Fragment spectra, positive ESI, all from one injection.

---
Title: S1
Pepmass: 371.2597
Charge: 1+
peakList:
  81.0705: 0.08
  93.0704: 0.11  # C7H9+
  95.0862: 0.17  # C7H11+
  101.0603: 0.17  # C5H9O2+
  107.0858: 0.09  # C8H11+
  121.1015: 0.09  # C9H13+
  143.0856: 0.08  # C11H11+
  145.1017: 0.11  # C11H13+
  147.1170: 0.08  # C11H15+
  157.1011: 0.17  # C12H13+
  159.1166: 0.12  # C12H15+
  169.1011: 0.12  # C13H13+
  171.1168: 0.10  # C13H15+
  183.1169: 0.11  # C14H15+
  185.1327: 0.09  # C14H17+
  197.1322: 0.14  # C15H17+
  199.1487: 0.09  # C15H19+
  211.1482: 0.51  # C16H19+
  225.1641: 0.11  # C17H21+
  252.1873: 0.38  # C19H24+•
  253.1602: 0.09
  253.1944: 0.29
  255.1741: 0.11
  270.1978: 0.44
  271.2055: 0.14
  335.2372: 0.41  # C24H31O+ (loss of 2 H2O)
  353.2478: 1.00  # C24H33O2+ (loss of H2O)
  371.2578: 0.85  # C24H35O3+ (precursor)
ID: Level 3: related to the [M+H-2H2O]+ ion of a known compound, CC(CCC(=O)O)C1C(O)CC2C3C(O)CC4CC(O)CCC4(C)C3CCC21C, with -H2 (-2.0157 Da). That gives C24H35O3+. Treat the relationship as a lead only. Observed at 320 s.

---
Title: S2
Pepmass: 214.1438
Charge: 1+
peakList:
  81.0706: 0.12  # C6H9+
  99.0809: 0.07  # C6H11O+
  116.0710: 1.00  # C5H10NO2+ (loss of C6H10O)
  168.1383: 0.06  # C10H18NO+ (loss of CH2O2)
  214.1441: 0.11  # C11H20NO3+ (precursor)
ID: Likely formula C11H19NO3 ([M+H]+, ion C11H20NO3+). Likely class: Carboxylic acids and derivatives. Confidence 1.00. Observed at 317 s.
Chance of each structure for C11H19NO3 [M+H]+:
  1-(4-methylpentanoyl)pyrrolidine-2-carboxylic acid, CC(C)CCC(=O)N1CCCC1C(=O)O (in silico) (10%)
  1-hexanoylpyrrolidine-2-carboxylic acid, CCCCCC(=O)N1CCCC1C(=O)O (4%)
  not listed (86%)

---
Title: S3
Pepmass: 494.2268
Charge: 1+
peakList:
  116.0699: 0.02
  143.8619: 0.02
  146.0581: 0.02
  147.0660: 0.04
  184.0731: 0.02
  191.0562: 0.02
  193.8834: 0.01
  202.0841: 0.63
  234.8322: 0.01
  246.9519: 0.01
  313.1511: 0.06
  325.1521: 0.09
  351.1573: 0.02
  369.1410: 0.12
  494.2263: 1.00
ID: No confident match or formula. Observed at 345 s.

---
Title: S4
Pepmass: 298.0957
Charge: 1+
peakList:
  84.0814: 0.15  # C5H10N+
  85.0293: 0.05  # C4H5O2+
  87.0270: 0.04  # C4H7S+
  88.0401: 0.06  # C3H6NO2+
  102.0555: 0.31  # C4H8NO2+
  103.0394: 0.03
  104.0532: 0.11  # C4H10NS+
  110.0719: 0.06
  114.0552: 0.04
  118.0503: 0.06  # C4H8NO3+
  130.0865: 0.08  # C6H12NO2+
  132.0296: 0.04
  133.0321: 0.62  # C5H9O2S+
  136.0618: 0.16  # C4H10NO4+
  148.0606: 0.26  # C5H10NO4+
  150.0585: 0.51  # C5H12NO2S+
  162.0494: 0.04
  168.0661: 0.06  # C8H10NO3+
  186.0763: 0.17  # C8H12NO4+
  192.0693: 0.13  # C7H14NO3S+
  204.0870: 0.21  # C8H14NO5+ (loss of C2H6O2S)
  206.0850: 0.05  # C8H16NO3S+ (loss of C2H4O4)
  216.0693: 0.03
  234.0794: 0.17  # C9H16NO4S+ (loss of CH2O2 + H2O)
  239.1159: 0.04
  252.0636: 0.04
  252.0902: 1.00  # C9H18NO5S+ (loss of CH2O2)
  298.0956: 0.72  # C10H20NO7S+ (precursor)
ID: Best formula C10H19NO7S as [M+H]+; not identified further. Observed at 31 s.

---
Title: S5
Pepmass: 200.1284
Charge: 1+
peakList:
  85.0655: 0.11  # C5H9O+
  88.9691: 0.03
  116.0710: 1.00  # C5H10NO2+ (loss of C5H8O)
  128.9510: 0.13
  135.9455: 0.04
  146.9614: 0.08
  153.9562: 0.03
  154.1230: 0.06  # C9H16NO+ (loss of CH2O2)
  158.9613: 0.05
  176.9830: 0.03
  200.1284: 0.08  # C10H18NO3+ (precursor)
ID: Likely formula C10H17NO3 ([M+H]+, ion C10H18NO3+). Confidence 0.94. Observed at 265 s.
Chance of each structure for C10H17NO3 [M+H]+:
  1-(3-methylbutanoyl)pyrrolidine-2-carboxylic acid, CC(C)CC(=O)N1CCCC1C(=O)O (15%)
  1-(2-methylbutanoyl)pyrrolidine-2-carboxylic acid, CCC(C)C(=O)N1CCCC1C(=O)O (6%)
  1-pentanoylpyrrolidine-2-carboxylic acid, CCCCC(=O)N1CCCC1C(=O)O (in silico) (3%)
  not listed (76%)

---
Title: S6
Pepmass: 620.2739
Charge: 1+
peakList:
  84.0813: 0.03
  91.9217: 0.04
  102.0557: 0.03
  104.0533: 0.03
  115.0871: 0.03
  116.0711: 0.24  # C5H10NO2+
  120.0811: 0.10  # C8H10N+
  167.0816: 0.10  # C8H11N2O2+
  185.0928: 0.14  # C8H13N2O3+
  217.1338: 1.00  # C13H17N2O+
  233.0960: 0.15
  245.1283: 0.34  # C14H17N2O2+
  247.7510: 0.03
  261.0907: 0.11
  263.1390: 0.10  # C14H19N2O3+
  296.1411: 0.03
  335.1425: 0.03
  340.1330: 0.16
  354.0834: 0.03
  358.1410: 0.03
  360.1917: 0.13
  363.1374: 0.06
  459.2042: 0.07
  477.2156: 0.09  # C26H29N4O5+
  505.2107: 0.03
  617.0920: 0.03
ID: Likely formula C29H41N5O8S ([M+H]+, ion C29H42N5O8S+). Likely class: Polypeptides. Confidence 0.98. Observed at 331 s.
Chance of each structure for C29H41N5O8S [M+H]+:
  CSCCC(NC(=O)C(N)CCC(=O)O)C(=O)N1CCCC1C(=O)NC(Cc1ccccc1)C(=O)N1CCCC1C(=O)O (in silico) (23%)
  not listed (77%)

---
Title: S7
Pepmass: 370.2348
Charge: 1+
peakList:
  83.0609: 0.02  # C4H7N2+
  84.0814: 0.02
  86.0971: 0.04
  93.0453: 0.01  # C5H5N2+
  95.0610: 0.06  # C5H7N2+
  110.0717: 0.41  # C5H8N3+
  112.0874: 0.04  # C5H10N3+
  113.0713: 0.01
  116.0713: 0.02
  120.0810: 0.02
  136.0753: 0.01
  145.0762: 0.01
  156.0770: 0.18  # C6H10N3O2+
  282.1809: 0.02
  306.2162: 0.01
  324.1936: 0.01
  324.2282: 0.25  # C17H30N3O3+ (loss of CH2O2)
  326.2446: 0.02
  328.1852: 0.01
  352.1545: 0.01
  352.2254: 0.01  # C18H30N3O4+ (loss of H2O)
  370.2341: 1.00  # C18H32N3O5+ (precursor)
ID: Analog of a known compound (CCCCCCCCCCCC(=O)NC(Cc1c[nH]cn1)C(=O)O); mass difference +31.9898, +O2. Formula C18H31N3O5, [M+H]+. The link is tentative. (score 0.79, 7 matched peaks). Observed at 226 s.

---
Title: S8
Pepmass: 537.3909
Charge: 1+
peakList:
  84.0814: 0.60  # C5H10N+
  85.0654: 0.02
  86.0971: 0.02
  105.0704: 0.02
  129.1025: 0.37  # C6H13N2O+
  130.0865: 0.28  # C6H12NO2+
  133.1017: 0.02
  147.1129: 0.19  # C6H15N2O2+
  159.1169: 0.03  # C12H15+
  161.1330: 0.02
  173.1319: 0.01
  177.1276: 0.01
  180.1023: 0.02
  185.1314: 0.02
  211.1502: 0.02
  213.1631: 0.01
  337.2526: 0.04
  355.2621: 0.02
  402.2813: 0.01
  423.0826: 0.02
  451.2461: 0.02
  469.2535: 0.15
  476.3418: 0.02
  483.3567: 0.07  # C27H49NO6+•
  501.3680: 0.25  # C30H49N2O4+ (loss of 2 H2O)
  519.3807: 0.18  # C30H51N2O5+ (loss of H2O)
  529.8414: 0.02
  537.3903: 1.00  # C30H53N2O6+ (precursor)
ID: Likely formula C30H52N2O6 ([M+H]+, ion C30H53N2O6+). Confidence 0.96. Observed at 323 s.

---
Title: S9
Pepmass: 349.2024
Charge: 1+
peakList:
  95.0863: 0.02
  107.0857: 0.13  # C8H11+
  133.1012: 0.05  # C10H13+
  145.1023: 0.02
  147.0806: 0.42  # C10H11O+
  153.0919: 0.03
  161.0967: 0.05  # C11H13O+
  173.0969: 0.07  # C12H13O+
  180.1023: 0.04
  185.0957: 0.03
  187.1126: 0.03
  197.0959: 0.04
  197.1332: 0.02
  199.1121: 0.06  # C14H15O+
  211.1124: 0.08
  223.1481: 0.02
  224.0912: 0.11
  225.1284: 0.05
  225.1638: 0.04  # C17H21+
  239.1424: 0.03
  239.1808: 0.04
  267.1744: 0.33  # C19H23O+ (loss of CH6O4)
  285.1856: 0.06  # C19H25O2+ (loss of CH2O2 + H2O)
  295.1697: 0.02
  303.1940: 0.03
  313.1800: 0.35  # C20H25O3+ (loss of 2 H2O)
  331.1904: 1.00  # C20H27O4+ (loss of H2O)
  349.2021: 0.66  # C20H29O5+ (precursor)
ID: Likely formula C20H28O5 ([M+H]+, ion C20H29O5+). Confidence 0.98. Observed at 329 s.

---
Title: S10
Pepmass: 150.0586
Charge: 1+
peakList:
  84.0451: 0.03
  85.0290: 0.03
  87.0270: 0.11  # C4H7S+ (loss of CH5NO2)
  102.0555: 0.28  # C4H8NO2+ (loss of CH4S)
  104.0534: 1.00  # C4H10NS+ (loss of CH2O2)
  122.0196: 0.03
  133.0320: 0.77  # C5H9O2S+ (loss of NH3)
  150.0584: 0.14  # C5H12NO2S+ (precursor)
ID: The ion is C5H12NO2S+. Confidence 1.00. Observed at 27 s.

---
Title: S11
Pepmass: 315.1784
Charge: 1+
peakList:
  84.0815: 0.13  # C5H10N+
  89.0426: 0.05
  98.0607: 0.05  # C5H8NO+
  112.0873: 0.14  # C5H10N3+
  115.0870: 0.16  # C5H11N2O+
  116.0710: 0.29  # C5H10NO2+
  126.0917: 0.03
  133.0322: 0.03
  138.0494: 0.03
  140.0820: 0.08  # C6H10N3O+
  141.0660: 0.06  # C6H9N2O2+
  145.0761: 0.09  # C9H9N2+
  157.1086: 0.11  # C6H13N4O+
  158.0923: 0.09  # C6H12N3O2+
  175.1191: 0.32  # C6H15N4O2+
  183.0883: 0.16  # C7H11N4O2+
  200.1143: 0.23  # C7H14N5O2+
  201.0981: 0.08  # C7H13N4O3+
  213.1237: 0.14  # C10H17N2O3+
  218.1250: 0.26  # C7H16N5O3+ (loss of C5H7NO)
  238.1185: 0.06  # C11H16N3O3+ (loss of CH7N3O)
  239.1029: 0.25
  254.1616: 0.06  # C11H20N5O2+ (loss of CH3NO2)
  255.1456: 0.19  # C11H19N4O3+ (loss of CH4N2O)
  272.1719: 0.99  # C11H22N5O3+ (loss of HNCO)
  279.1896: 0.13
  298.1512: 0.52  # C12H20N5O4+ (loss of NH3)
  315.1780: 1.00  # C12H23N6O4+ (precursor)
ID: Likely formula C12H22N6O4 ([M+H]+, ion C12H23N6O4+). Likely class: Polypeptides. Confidence 0.99. Observed at 43 s.

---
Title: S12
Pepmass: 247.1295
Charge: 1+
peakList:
  84.0452: 0.09  # C4H6NO+
  84.0815: 0.09  # C5H10N+
  86.0971: 1.00  # C5H12N+
  87.1004: 0.03
  88.0399: 0.19  # C3H6NO2+
  90.0555: 0.13  # C3H8NO2+
  97.0291: 0.03
  98.0607: 0.06  # C5H8NO+
  102.0553: 0.05  # C4H8NO2+
  110.0606: 0.04
  110.0720: 0.03
  111.0444: 0.04  # C6H7O2+
  115.0507: 0.03
  116.0711: 0.03
  128.0712: 0.03
  130.0411: 0.03
  130.0502: 0.21  # C5H8NO3+
  130.0866: 0.04  # C6H12NO2+
  140.0708: 0.15  # C7H10NO2+
  145.0766: 0.04
  148.0606: 0.44  # C5H10NO4+ (loss of C5H9NO)
  158.0452: 0.06  # C6H8NO4+ (loss of C4H11NO)
  169.0972: 0.03
  183.1131: 0.07  # C9H15N2O2+ (loss of CH2O2 + H2O)
  211.1078: 0.04
  229.1181: 0.09  # C10H17N2O4+ (loss of H2O)
  230.1026: 0.03
  247.1317: 0.22  # C10H19N2O5+ (precursor)
ID: Likely formula C10H18N2O5 ([M+H]+, ion C10H19N2O5+). Confidence 0.95. Observed at 33 s.

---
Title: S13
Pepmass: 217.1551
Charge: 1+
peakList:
  84.0814: 0.04  # C5H10N+
  86.0972: 0.07  # C5H12N+
  100.0763: 0.41  # C5H10NO+
  112.0761: 0.04
  116.0710: 0.04
  118.0866: 0.27
  130.0865: 0.03  # C6H12NO2+ (loss of C4H9NO)
  154.1230: 0.35  # C9H16NO+ (loss of CH5NO2)
  171.1487: 0.08
  199.1458: 0.03
  200.1285: 1.00  # C10H18NO3+ (loss of NH3)
  217.1549: 0.35  # C10H21N2O3+ (precursor)
ID: Level 3: related to the [M+H]+ ion of a known compound, CC(C)C(NCCCN)C(=O)O, with +C2H2O (+42.0106 Da). Likely C10H20N2O3, observed as [M+H]+. Treat the relationship as a lead only. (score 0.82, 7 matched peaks). Observed at 51 s.

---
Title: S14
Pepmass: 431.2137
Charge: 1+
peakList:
  84.0813: 0.03
  86.0971: 1.00  # C5H12N+
  90.9772: 0.14
  112.0397: 0.04
  116.0710: 0.40  # C5H10NO2+
  129.0660: 0.02
  157.0611: 0.03
  158.9644: 0.11
  175.0714: 0.04  # C6H11N2O4+
  185.0557: 0.05  # C7H9N2O4+
  197.1290: 0.03
  203.0663: 0.09  # C7H11N2O5+
  226.9515: 0.10
  229.1540: 0.07
  253.1191: 0.02
  270.1452: 0.07  # C12H20N3O4+
  271.1290: 0.02
  298.1396: 0.15  # C13H20N3O5+
  316.1505: 0.03
ID: Likely formula C18H30N4O8 ([M+H]+, ion C18H31N4O8+). Confidence 0.99. Observed at 196 s.
Chance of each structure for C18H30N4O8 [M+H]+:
  CC(C)CC(NC(=O)C(CO)NC(=O)C(N)CC(=O)O)C(=O)N1CCCC1C(=O)O (in silico) (5%)
  CCC(C)C(NC(=O)C(CO)NC(=O)C(N)CC(=O)O)C(=O)N1CCCC1C(=O)O (in silico) (5%)
  CC(C)CC(NC(=O)C(CC(=O)O)NC(=O)C(N)CO)C(=O)N1CCCC1C(=O)O (in silico) (4%)
  not listed (86%)

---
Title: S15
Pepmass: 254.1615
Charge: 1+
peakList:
  84.0814: 0.01
  84.9603: 0.02
  98.0607: 0.03  # C5H8NO+
  125.0714: 0.03  # C6H9N2O+
  136.0625: 0.01
  163.0754: 0.10
  166.1341: 0.05  # C9H16N3+ (loss of C2H4N2O2)
  167.1182: 0.12  # C9H15N2O+ (loss of C2H5N3O)
  185.1044: 0.01
  190.0862: 0.03
  194.1291: 0.47  # C10H16N3O+ (loss of CH4N2O)
  195.1130: 0.56  # C10H15N2O2+ (loss of CH5N3)
  208.0975: 0.02
  212.1395: 0.02
  212.9464: 0.03
  220.1082: 0.05
  230.9575: 0.03
  237.1352: 0.06  # C11H17N4O2+ (loss of NH3)
  254.1615: 1.00  # C11H20N5O2+ (precursor)
ID: The ion is C11H20N5O2+. Likely class: Carboxylic acids and derivatives. Confidence 1.00. Observed at 43 s.

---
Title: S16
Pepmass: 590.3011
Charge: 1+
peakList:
  116.0710: 0.13  # C5H10NO2+
  120.0813: 0.09  # C8H10N+
  155.1181: 0.10  # C8H15N2O+
  197.1290: 0.03
  203.1216: 0.11  # C9H19N2OS+
  213.1235: 1.00  # C10H17N2O3+
  217.1339: 0.03
  231.1159: 0.08
  245.1289: 0.04  # C14H17N2O2+
  360.1913: 0.05
ID: Likely formula C29H43N5O6S ([M+H]+, ion C29H44N5O6S+). Confidence 0.98. Observed at 311 s.
Chance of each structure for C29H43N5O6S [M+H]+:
  CSCCC(NC(=O)C(N)C(C)C)C(=O)NC(Cc1ccccc1)C(=O)N1CCCC1C(=O)N1CCCC1C(=O)O (in silico) (20%)
  not listed (80%)

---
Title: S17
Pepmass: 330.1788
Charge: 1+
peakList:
  76.0766: 0.07  # C3H10NO+
  84.0451: 0.04  # C4H6NO+
  84.0814: 0.17  # C5H10N+
  85.0292: 0.03
  86.0971: 0.08  # C5H12N+
  87.0560: 0.07  # C3H7N2O+
  97.0292: 0.03
  100.0762: 0.09  # C5H10NO+
  110.0712: 0.05  # C5H8N3+
  112.0874: 0.09  # C5H10N3+
  114.0666: 0.05  # C4H8N3O+
  116.0710: 0.12  # C5H10NO2+
  128.0709: 0.95  # C6H10NO2+
  129.1024: 0.03
  130.0865: 0.05  # C6H12NO2+
  133.0321: 0.05
  150.0547: 0.08  # C8H8NO2+
  156.0776: 0.04  # C6H10N3O2+
  173.0929: 0.04  # C7H13N2O3+
  174.0767: 0.03
  198.0885: 0.03
  215.1148: 0.06  # C8H15N4O3+
  233.1247: 0.50  # C8H17N4O4+ (loss of C5H7NO)
  271.1292: 0.14  # C12H19N2O5+ (loss of CH5N3)
  312.1084: 0.06
  312.1652: 0.08
  313.1509: 0.14  # C13H21N4O5+ (loss of NH3)
  330.1777: 1.00  # C13H24N5O5+ (precursor)
ID: Likely formula C13H23N5O5 ([M+H]+, ion C13H24N5O5+). Likely class: Carboxylic acids and derivatives. Confidence 0.97. Observed at 25 s.

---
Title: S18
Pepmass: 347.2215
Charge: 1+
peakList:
  91.0551: 0.08  # C7H7+
  93.0708: 0.06  # C7H9+
  105.0707: 0.12  # C8H9+
  107.0863: 0.09  # C8H11+
  119.0864: 0.09  # C9H11+
  121.1019: 0.11  # C9H13+
  133.1010: 0.14  # C10H13+
  135.1174: 0.13  # C10H15+
  145.1013: 0.32  # C11H13+
  147.1169: 0.67  # C11H15+
  157.1019: 0.10  # C12H13+
  159.1167: 0.29  # C12H15+
  161.1325: 0.16
  163.1117: 0.32  # C11H15O+
  171.1176: 0.07  # C13H15+
  173.1329: 0.10  # C13H17+
  185.1337: 0.08  # C14H17+
  233.1178: 0.15
  253.1949: 0.68  # C19H25+ (loss of C2H6O4)
  254.2031: 0.57  # C19H26+•
  255.2115: 0.08
  265.1954: 0.16
  271.2058: 0.15  # C19H27O+ (loss of C2H4O3)
  283.2046: 0.17
  311.2004: 0.24  # C21H27O2+ (loss of 2 H2O)
  329.1724: 0.06
  329.2112: 1.00  # C21H29O3+ (loss of H2O)
  347.2230: 0.15  # C21H31O4+ (precursor)
ID: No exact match. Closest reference: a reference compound, CC1(C(=O)O)CCCC2(C)C1CCC13CC(CCC21)C1(CO)OC31 ([M+H-H2O]+ 317.2111), shifted by +30.0106 (+CH2O). That gives C21H31O4+. The link is tentative. Observed at 318 s.

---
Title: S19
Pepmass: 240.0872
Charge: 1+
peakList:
  91.0549: 0.04
  110.0715: 0.03
  116.0708: 0.02
  118.0655: 0.36  # C8H8N+
  132.0808: 0.06  # C9H10N+
  136.0760: 0.04  # C8H10NO+
  138.0555: 0.06  # C7H8NO2+
  144.0448: 0.03
  148.0395: 0.04  # C8H6NO2+ (loss of C3H8O3)
  160.0759: 0.05  # C10H10NO+ (loss of CH4O4)
  162.0553: 0.12  # C9H8NO2+ (loss of C2H6O3)
  176.0705: 0.10  # C10H10NO2+ (loss of CH2O2 + H2O)
  180.0657: 1.00  # C9H10NO3+ (loss of C2H4O2)
  194.0814: 0.23  # C10H12NO3+ (loss of CH2O2)
  204.0657: 0.59  # C11H10NO3+ (loss of 2 H2O)
  222.0764: 0.16  # C11H12NO4+ (loss of H2O)
  240.0867: 0.26  # C11H14NO5+ (precursor)
ID: Likely formula C11H13NO5 ([M+H]+, ion C11H14NO5+). Confidence 0.96. Observed at 167 s.

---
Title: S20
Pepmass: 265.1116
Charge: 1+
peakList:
  81.0454: 0.04  # C4H5N2+
  84.0815: 0.02
  98.9759: 0.11
  110.9758: 0.02
  116.9863: 0.04
  122.0716: 1.00  # C6H8N3+
  128.9862: 0.03
  144.0480: 0.26  # C6H10NOS+
  144.9810: 0.06
  158.9967: 0.10
  162.9916: 0.05
  170.9967: 0.06
  177.0072: 0.05
  189.0072: 0.06
  205.0021: 0.02
ID: The ion is C12H17N4OS+. Likely class: Diazines. Confidence 1.00. Observed at 24 s.

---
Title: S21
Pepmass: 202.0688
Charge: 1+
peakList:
  84.0815: 0.06  # C5H10N+
  84.9605: 0.11
  112.0375: 0.04  # C3H7NNaO2+ (loss of C3H6O3)
  113.0216: 0.04  # C3H6NaO3+ (loss of C3H7NO2)
  128.9512: 0.03
  143.0317: 1.00  # C4H8NaO4+ (loss of C2H5NO)
  167.0814: 0.02
  187.9493: 0.02
  191.9901: 0.02
  202.0689: 0.74  # C6H13NNaO5+ (precursor)
ID: Likely formula C6H13NO5 ([M+Na]+, ion C6H13NNaO5+). Confidence 0.96. Observed at 19 s.
Chance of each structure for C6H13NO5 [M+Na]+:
  Glucosamine, NC1C(O)OC(CO)C(O)C1O (30%)
  2-amino-3,4,5,6-tetrahydroxyhexanal, NC(C=O)C(O)C(O)C(O)CO (10%)
  6-iminohexane-1,2,3,4,5-pentol, N=CC(O)C(O)C(O)C(O)CO (3%)
  not listed (57%)

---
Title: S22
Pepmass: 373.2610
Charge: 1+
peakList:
  86.0971: 0.30  # C5H12N+
  100.0762: 0.07  # C5H10NO+
  144.0810: 1.00  # C10H10N+
  161.1074: 0.39  # C10H13N2+
  167.1543: 0.05  # C10H19N2+
  195.1498: 0.05  # C11H19N2O+
  196.1333: 0.08  # C11H18NO2+
  213.1600: 0.26  # C11H21N2O2+
  274.1916: 0.64  # C16H24N3O+ (loss of C5H9NO)
  356.2340: 0.13  # C21H30N3O2+ (loss of NH3)
  373.2604: 0.37  # C21H33N4O2+ (precursor)
ID: Likely formula C21H32N4O2 ([M+H]+, ion C21H33N4O2+). Confidence 0.95. Observed at 323 s.

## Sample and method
Species: Mus musculus
MS platform: Q Exactive
Health: healthy
Material: feces
Method: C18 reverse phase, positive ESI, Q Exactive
Extract: methanol-water (4:1)
Treatment: iron-deficient diet
Time: day 82
Data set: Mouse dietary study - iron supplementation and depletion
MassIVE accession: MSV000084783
